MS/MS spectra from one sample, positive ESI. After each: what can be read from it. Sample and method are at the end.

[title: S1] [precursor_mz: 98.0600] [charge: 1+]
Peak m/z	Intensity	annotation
57.034	38	C3H5O+ (loss of C2H3N)
70.065	53	C4H8N+ (loss of CO)
91.999	44
94.979	37
98.060	1000	precursor
Composition C5H8NO+; not identified further. Retention 32.1 min. Energy setting: 53.

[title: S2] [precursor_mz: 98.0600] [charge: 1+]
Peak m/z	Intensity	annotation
64.078	37
66.093	37
70.065	92	C4H8N+ (loss of CO)
98.060	1000	precursor
Composition C5H8NO+; not identified further. Retention 31.0 min. Energy setting: 53.
Possible structures for C5H9NO2 [M+H-H2O]+ (probability): 0.11 Proline, O=C(O)C1CCCN1; 0.89 other

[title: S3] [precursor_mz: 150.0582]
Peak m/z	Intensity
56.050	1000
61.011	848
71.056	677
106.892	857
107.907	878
No annotation. Retention 32.1 min. Energy setting: 53.

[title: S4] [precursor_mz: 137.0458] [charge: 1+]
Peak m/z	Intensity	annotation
51.030	49
66.056	50
82.040	81	C3H4N3+ (loss of C2HNO)
110.036	78	C4H4N3O+ (loss of HCN)
119.036	105	C5H3N4+ (loss of H2O)
137.046	1000	precursor
C5H5N4O+; most likely C5H4N4O as [M+H]+. No structure assigned. Retention 30.5 min. Energy setting: 53.
Possible structures for C5H4N4O [M+H]+ (probability): 0.34 Hypoxanthine, Oc1ncnc2nc[nH]c12; 0.05 Allopurinol, Oc1ncnc2n[nH]cc12; 0.04 3,4-dihydroimidazo[4,5-b]pyrazin-5-one, O=c1cnc2nc[nH]c2[nH]1; 0.57 other

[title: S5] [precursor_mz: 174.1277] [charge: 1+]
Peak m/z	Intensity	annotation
86.096	207	C5H12N+ (loss of C7H4)
87.100	219
91.054	269	C7H7+ (loss of C5H9N)
92.005	227
174.128	1000	precursor
Composition C12H16N+; not identified further. Retention 30.8 min. Energy setting: 53.
Possible structures for C12H17NO [M+H-H2O]+ (probability): 0.13 N,N-Diethyl-2-phenylacetamide, CCN(CC)C(=O)Cc1ccccc1; 0.87 other

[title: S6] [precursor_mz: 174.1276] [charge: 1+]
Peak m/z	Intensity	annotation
86.097	234	C5H12N+ (loss of C7H4)
87.100	272
92.000	238
130.065	251	C9H8N+ (loss of C3H8)
132.081	285	C9H10N+ (loss of C3H6)
144.082	227	C10H10N+ (loss of C2H6)
174.128	1000	precursor
Composition C12H16N+; not identified further. Retention 30.3 min. Energy setting: 53.

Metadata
Instrument: Thermo Q Exactive Orbitrap
Run type: pooled QC
Run details: chromatography: HILIC; Merck SeQuant ZIC-HILIC (150 x 2.1 mm, 5 µm); treatment group: Quality Control; sample source: Quality Control; material: Duodenum
Study: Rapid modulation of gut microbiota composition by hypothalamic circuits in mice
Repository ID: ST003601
